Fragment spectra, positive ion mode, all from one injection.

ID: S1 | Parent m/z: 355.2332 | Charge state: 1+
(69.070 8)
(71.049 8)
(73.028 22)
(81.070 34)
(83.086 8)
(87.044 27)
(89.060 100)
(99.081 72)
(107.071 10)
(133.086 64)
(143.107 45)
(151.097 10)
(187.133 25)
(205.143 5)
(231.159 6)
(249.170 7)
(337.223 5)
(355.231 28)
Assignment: C16H35O8+; most likely C16H34O8 as [M+H]+. No structure assigned. (p = 0.95). Observed at 219 s.
Peak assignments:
- 69.070 C5H9+
- 71.049 C4H7O+
- 73.028 C3H5O2+
- 81.070 C6H9+
- 83.086 C6H11+
- 87.044 C4H7O2+
- 89.060 C4H9O2+
- 99.081 C6H11O+
- 107.071 C4H11O3+
- 133.086 C6H13O3+
- 143.107 C8H15O2+
- 151.097 C6H15O4+
- 187.133 C10H19O3+
- 205.143 C10H21O4+
- 249.170 C12H25O5+
- 337.223 C16H33O7+ (loss of H2O)
- 355.231 C16H35O8+ precursor
Candidates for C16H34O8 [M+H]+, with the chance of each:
- 0.05 OCCOCCOCCOCCCCOCCOCCOCCO
- 0.05 CCC(CO)(COCCOCCO)COCCOCCOCCO (in silico)
- 0.90 something else

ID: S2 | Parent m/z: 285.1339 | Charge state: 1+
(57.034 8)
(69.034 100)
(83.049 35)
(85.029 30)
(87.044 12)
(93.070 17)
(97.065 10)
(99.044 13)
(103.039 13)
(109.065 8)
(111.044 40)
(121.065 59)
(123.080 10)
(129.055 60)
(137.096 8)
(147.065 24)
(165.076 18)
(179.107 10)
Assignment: The ion is C14H21O6+. (p = 0.99). Observed at 219 s.
Peak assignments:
- 57.034 C3H5O+
- 69.034 C4H5O+
- 83.049 C5H7O+
- 85.029 C4H5O2+
- 87.044 C4H7O2+
- 93.070 C7H9+
- 97.065 C6H9O+
- 99.044 C5H7O2+
- 103.039 C4H7O3+
- 109.065 C7H9O+
- 111.044 C6H7O2+
- 121.065 C8H9O+
- 123.080 C8H11O+
- 129.055 C6H9O3+
- 137.096 C9H13O+
- 147.065 C6H11O4+
- 165.076 C6H13O5+
- 179.107 C11H15O2+

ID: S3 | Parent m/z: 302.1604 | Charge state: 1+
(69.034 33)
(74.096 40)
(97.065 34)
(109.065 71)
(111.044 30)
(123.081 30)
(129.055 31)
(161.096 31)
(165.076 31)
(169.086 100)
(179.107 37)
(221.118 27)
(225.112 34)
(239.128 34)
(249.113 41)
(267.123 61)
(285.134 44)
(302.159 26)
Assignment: The ion is C14H24NO6+. (p = 1.00). Observed at 220 s.
Peak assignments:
- 69.034 C4H5O+
- 97.065 C6H9O+
- 109.065 C7H9O+
- 111.044 C6H7O2+
- 123.081 C8H11O+
- 129.055 C6H9O3+
- 161.096 C11H13O+
- 165.076 C6H13O5+
- 169.086 C9H13O3+
- 179.107 C11H15O2+
- 221.118 C13H17O3+ (loss of CH7NO3)
- 225.112 C12H17O4+ (loss of C2H7NO2)
- 239.128 C13H19O4+ (loss of CH5NO2)
- 249.113 C14H17O4+ (loss of 2 H2O + NH3)
- 267.123 C14H19O5+ (loss of H2O + NH3)
- 285.134 C14H21O6+ (loss of NH3)
- 302.159 C14H24NO6+ precursor

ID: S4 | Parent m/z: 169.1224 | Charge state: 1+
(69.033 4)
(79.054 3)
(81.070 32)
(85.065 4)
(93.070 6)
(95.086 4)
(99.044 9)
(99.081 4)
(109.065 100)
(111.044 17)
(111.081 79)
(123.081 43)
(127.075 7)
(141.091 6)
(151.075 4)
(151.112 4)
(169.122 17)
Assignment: The ion is C10H17O2+. (p = 1.00). Observed at 220 s.
Peak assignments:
- 81.070 C6H9+ (loss of C4H8O2)
- 93.070 C7H9+ (loss of C3H8O2)
- 99.044 C5H7O2+ (loss of C5H10)
- 109.065 C7H9O+ (loss of C3H8O)
- 111.044 C6H7O2+ (loss of C4H10)
- 111.081 C7H11O+ (loss of C3H6O)
- 123.081 C8H11O+ (loss of C2H6O)
- 127.075 C7H11O2+ (loss of C3H6)
- 141.091 C8H13O2+ (loss of C2H4)
- 151.112 C10H15O+ (loss of H2O)
- 169.122 C10H17O2+ precursor

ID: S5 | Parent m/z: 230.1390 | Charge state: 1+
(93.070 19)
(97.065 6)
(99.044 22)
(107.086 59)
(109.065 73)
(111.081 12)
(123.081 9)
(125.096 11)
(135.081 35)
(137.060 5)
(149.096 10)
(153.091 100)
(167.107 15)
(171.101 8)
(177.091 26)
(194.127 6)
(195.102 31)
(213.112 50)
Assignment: The ion is C11H20NO4+. (p = 1.00). Observed at 221 s.
Peak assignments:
- 93.070 C7H9+
- 97.065 C6H9O+
- 99.044 C5H7O2+
- 107.086 C8H11+
- 109.065 C7H9O+
- 111.081 C7H11O+
- 123.081 C8H11O+
- 125.096 C8H13O+
- 135.081 C9H11O+ (loss of C2H9NO3)
- 137.060 C8H9O2+ (loss of C3H11NO2)
- 149.096 C10H13O+ (loss of CH7NO3)
- 153.091 C9H13O2+ (loss of C2H7NO2)
- 167.107 C10H15O2+ (loss of CH5NO2)
- 171.101 C9H15O3+ (loss of C2H5NO)
- 177.091 C11H13O2+ (loss of 2 H2O + NH3)
- 195.102 C11H15O3+ (loss of H2O + NH3)
- 213.112 C11H17O4+ (loss of NH3)

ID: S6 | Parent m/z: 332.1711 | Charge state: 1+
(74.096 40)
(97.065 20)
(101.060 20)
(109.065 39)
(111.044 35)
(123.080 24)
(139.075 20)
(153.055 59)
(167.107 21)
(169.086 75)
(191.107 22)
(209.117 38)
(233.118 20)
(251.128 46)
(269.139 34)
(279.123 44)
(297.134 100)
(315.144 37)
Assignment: The ion is C15H26NO7+. (p = 1.00). Observed at 221 s.
Peak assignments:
- 97.065 C6H9O+
- 101.060 C5H9O2+
- 109.065 C7H9O+
- 111.044 C6H7O2+
- 123.080 C8H11O+
- 139.075 C8H11O2+
- 153.055 C8H9O3+
- 167.107 C10H15O2+
- 169.086 C9H13O3+
- 191.107 C12H15O2+
- 209.117 C12H17O3+
- 233.118 C14H17O3+ (loss of CH9NO4)
- 251.128 C14H19O4+ (loss of CH7NO3)
- 269.139 C14H21O5+ (loss of CH5NO2)
- 279.123 C15H19O5+ (loss of 2 H2O + NH3)
- 297.134 C15H21O6+ (loss of H2O + NH3)
- 315.144 C15H23O7+ (loss of NH3)

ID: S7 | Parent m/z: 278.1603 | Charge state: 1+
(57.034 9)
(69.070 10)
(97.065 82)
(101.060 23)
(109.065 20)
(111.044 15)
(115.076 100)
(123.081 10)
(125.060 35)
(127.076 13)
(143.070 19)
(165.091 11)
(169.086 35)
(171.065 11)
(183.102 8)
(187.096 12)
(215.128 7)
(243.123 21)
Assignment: C12H24NO6+; most likely C12H20O6 as [M+NH4]+. No structure assigned. (p = 0.90). Observed at 222 s.
Peak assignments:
- 57.034 C3H5O+
- 69.070 C5H9+
- 97.065 C6H9O+
- 101.060 C5H9O2+
- 109.065 C7H9O+
- 111.044 C6H7O2+
- 115.076 C6H11O2+
- 123.081 C8H11O+
- 125.060 C7H9O2+
- 127.076 C7H11O2+
- 143.070 C7H11O3+
- 165.091 C10H13O2+
- 169.086 C9H13O3+
- 183.102 C10H15O3+ (loss of C2H9NO3)
- 187.096 C9H15O4+ (loss of C3H9NO2)
- 215.128 C11H19O4+ (loss of CH5NO2)
- 243.123 C12H19O5+ (loss of H2O + NH3)

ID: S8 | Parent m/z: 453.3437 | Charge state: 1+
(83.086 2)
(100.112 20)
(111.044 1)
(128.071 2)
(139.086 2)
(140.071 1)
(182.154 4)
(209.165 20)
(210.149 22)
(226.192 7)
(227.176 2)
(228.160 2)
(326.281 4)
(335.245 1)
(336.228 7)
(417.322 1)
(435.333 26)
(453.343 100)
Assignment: The ion is C24H45N4O4+. (p = 1.00). Observed at 222 s.
Peak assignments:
- 83.086 C6H11+
- 100.112 C6H14N+
- 111.044 C6H7O2+
- 128.071 C6H10NO2+
- 139.086 C7H11N2O+
- 182.154 C11H20NO+
- 209.165 C12H21N2O+
- 210.149 C12H20NO2+
- 226.192 C12H24N3O+
- 227.176 C12H23N2O2+
- 228.160 C12H22NO3+
- 326.281 C18H36N3O2+
- 335.245 C18H31N4O2+
- 336.228 C18H30N3O3+
- 417.322 C24H41N4O2+ (loss of 2 H2O)
- 435.333 C24H43N4O3+ (loss of H2O)
- 453.343 C24H45N4O4+ precursor

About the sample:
Source given for the study: Cyanobacteria
Acquired on: Q Exactive
Study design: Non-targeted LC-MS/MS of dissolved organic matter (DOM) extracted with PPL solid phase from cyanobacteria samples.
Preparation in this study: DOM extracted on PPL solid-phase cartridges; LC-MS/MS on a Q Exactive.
Material: dissolved organic matter PPL extract
Extract: PPL solid phase extraction
Data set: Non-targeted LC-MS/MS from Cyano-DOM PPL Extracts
